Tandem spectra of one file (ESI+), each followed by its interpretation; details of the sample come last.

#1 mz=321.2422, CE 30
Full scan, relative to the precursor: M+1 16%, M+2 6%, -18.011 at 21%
321.243|999 "C20H33O3+ (precursor)"
123.116|675 "C9H15+"
153.127|571 "C10H17O+"
151.111|564 "C10H15O+"
109.101|421 "C8H13+"
259.918|386
303.232|364 "C20H31O2+"
216.824|358
85.064|340 "C5H9O+"
-> Ion formula C20H33O3+; adduct and structure open. Estimated probability 0.99. RT = 1.3 min

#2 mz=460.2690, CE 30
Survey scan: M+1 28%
119.085|999 "C9H11+"
135.080|281 "C9H11O+"
281.138|43 "C15H21O5+"
129.054|42 "C6H9O3+"
415.211|41 "C24H31O6+"
147.065|30
-> Precursor ion composition C26H38NO6+; no structure assigned. RT = 1.3 min

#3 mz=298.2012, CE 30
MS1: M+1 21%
216.123|999 "C10H18NO4+"
298.201|72 "C16H28NO4+ (precursor)"
159.065|66 "C7H11O4+"
102.091|22
84.081|21
-> Ion formula C16H28NO4+; adduct and structure open. Estimated probability 1.00. RT = 1.2 min

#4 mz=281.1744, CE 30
135.080|999 "C9H11O+"
104.992|389
69.033|320 "C4H5O+"
133.065|288 "C9H9O+"
107.085|222 "C8H11+"
83.049|169 "C5H7O+"
111.044|152 "C6H7O2+"
123.117|116 "C9H15+"
129.055|114 "C6H9O3+"
135.116|106 "C10H15+"
113.059|104 "C6H9O2+"
263.201|98
85.028|91 "C4H5O2+"
121.101|83 "C9H13+"
57.034|81 "C3H5O+"
167.144|66
-> Ion formula C16H25O4+; adduct and structure open. Estimated probability 0.96. RT = 1.3 min

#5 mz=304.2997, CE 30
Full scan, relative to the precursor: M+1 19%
304.300|999 "C21H38N+ (precursor)"
212.238|135 "C14H30N+"
91.054|104 "C7H7+"
113.059|38
248.718|23
52.984|22
139.148|22 "C10H19+"
-> Benzododecinium, CCCCCCCCCCCC[N+](C)(C)Cc1ccccc1 or a close isomer (C21H38N, [M]+). Class: Benzene and substituted derivatives. Estimated probability 0.95. RT = 1.4 min.
Chance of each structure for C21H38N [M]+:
- Benzododecinium, CCCCCCCCCCCC[N+](C)(C)Cc1ccccc1 (0.95)
- other (0.05)

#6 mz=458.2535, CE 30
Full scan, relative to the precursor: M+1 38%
119.085|999 "C9H11+"
135.080|338 "C9H11O+"
129.054|54 "C6H9O3+"
147.065|41 "C6H11O4+"
69.033|30
281.138|27
133.064|20
-> The ion is best explained as C26H36NO6+. RT = 1.2 min

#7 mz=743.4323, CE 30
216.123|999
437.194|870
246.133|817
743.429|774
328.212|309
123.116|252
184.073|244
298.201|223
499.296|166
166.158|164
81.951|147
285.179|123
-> Not annotated. RT = 1.2 min

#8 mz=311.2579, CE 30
109.101|999 "C8H13+"
95.085|885 "C7H11+"
127.112|788 "C8H15O+"
137.132|718 "C10H17+"
167.145|638
155.070|563 "C8H11O3+"
258.711|513
-> Ion formula C19H35O3+; adduct and structure open. Estimated probability 0.97. RT = 1.4 min

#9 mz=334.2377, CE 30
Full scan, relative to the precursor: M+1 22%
334.238|999 "C20H32NO3+ (precursor)"
234.149|533 "C14H20NO2+"
177.090|332 "C11H13O2+"
97.065|161 "C6H9O+"
113.059|103 "C6H9O2+"
194.118|102 "C11H16NO2+"
133.065|78 "C9H9O+"
169.086|64 "C9H13O3+"
111.080|63 "C7H11O+"
268.328|50
115.075|49 "C6H11O2+"
149.059|47 "C9H9O2+"
57.034|47 "C3H5O+"
95.085|45 "C7H11+"
128.165|42
-> Likely formula C20H31NO3 ([M+H]+, ion C20H32NO3+). Estimated probability 0.83. RT = 1.3 min

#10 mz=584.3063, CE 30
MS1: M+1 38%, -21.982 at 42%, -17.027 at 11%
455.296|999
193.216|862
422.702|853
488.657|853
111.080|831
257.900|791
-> Not annotated. RT = 1.4 min

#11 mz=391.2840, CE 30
149.023|999 "C8H5O3+"
149.133|148 "C11H17+"
97.065|124 "C6H9O+"
223.168|109 "C14H23O2+"
-> Ion formula C24H39O4+; adduct and structure open. Class: Benzene and substituted derivatives. Estimated probability 0.91. RT = 1.4 min

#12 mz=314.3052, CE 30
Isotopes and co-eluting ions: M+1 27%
314.305|999 "C19H40NO2+ (precursor)"
214.216|261 "C13H28NO+"
174.185|133 "C10H24NO+"
149.059|29
62.060|26 "C2H8NO+"
197.154|15
184.170|14 "C11H22NO+"
111.081|14 "C7H11O+"
-> Likely formula C19H39NO2 ([M+H]+, ion C19H40NO2+). Estimated probability 0.97. RT = 1.2 min

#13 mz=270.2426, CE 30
270.243|999 "C16H32NO2+ (precursor)"
194.191|193 "C13H24N+"
216.870|103
72.007|81 "C2H2NO2+"
97.100|77 "C7H13+"
-> Ion formula C16H32NO2+; adduct and structure open. Estimated probability 0.96. RT = 1.3 min

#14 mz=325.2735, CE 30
109.101|999 "C8H13+"
123.080|723 "C8H11O+"
137.132|719 "C10H17+"
121.101|711 "C9H13+"
111.117|524 "C8H15+"
139.112|424 "C9H15O+"
149.132|420 "C11H17+"
307.265|420
135.117|389 "C10H15+"
95.086|369 "C7H11+"
325.277|337 "C20H37O3+ (precursor)"
237.916|314
97.065|312 "C6H9O+"
-> Ion formula C20H37O3+; adduct and structure open. Estimated probability 0.95. RT = 1.3 min

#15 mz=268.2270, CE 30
250.216|999 "C16H28NO+"
192.175|916 "C13H22N+"
268.227|328 "C16H30NO2+ (precursor)"
95.129|78
188.058|78
120.881|73
-> Ion formula C16H30NO2+; adduct and structure open. Estimated probability 1.00. RT = 1.2 min

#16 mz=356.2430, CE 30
85.028|999 "C4H5O2+"
157.049|217 "C7H9O4+"
60.081|198 "C3H10N+"
195.174|115 "C13H23O+"
297.205|105 "C17H29O4+"
177.164|97 "C13H21+"
144.102|51 "C7H14NO2+"
95.085|44 "C7H11+"
121.101|40
216.123|33
97.065|32
83.086|28
103.039|27
88.112|22
81.070|21
-> CAR 12:2;O, C19H33NO5, [M+H]+; acylcarnitine by its class-specific fragments. RT = 1.2 min

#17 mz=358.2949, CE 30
85.028|999 "C4H5O2+"
358.295|949 "C20H40NO4+ (precursor)"
88.112|259 "C5H14N+"
60.081|256 "C3H10N+"
144.102|224 "C7H14NO2+"
123.117|205 "C9H15+"
299.222|136 "C17H31O4+"
50.926|105
267.948|87
-> Ion formula C20H40NO4+; adduct and structure open. Class: Fatty Acyls. Estimated probability 0.98. RT = 1.4 min

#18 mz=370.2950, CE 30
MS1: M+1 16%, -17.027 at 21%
370.295|999 "C21H40NO4+ (precursor)"
85.028|873 "C4H5O2+"
60.081|203 "C3H10N+"
88.112|182 "C5H14N+"
311.221|95 "C18H31O4+"
209.191|59
123.118|58 "C9H15+"
135.117|56 "C10H15+"
99.044|54 "C5H7O2+"
191.180|54
95.085|51 "C7H11+"
111.080|51 "C7H11O+"
307.265|48
111.116|47 "C8H15+"
-> Lipid: CAR 14:1 (C21H39NO4, [M+H]+). RT = 1.4 min

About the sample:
Source: Caenorhabditis elegans
MS platform: Thermo Orbitrap ID-X Tribrid
Sample: time: day 1 adult; method: positive mode lipidomics, C18; genotype: wild type; material: whole worms (day 1 adults); medium: NGM plates with OP50, 51 mM NaCl; sample source: C.Elegans tissue
Dataset: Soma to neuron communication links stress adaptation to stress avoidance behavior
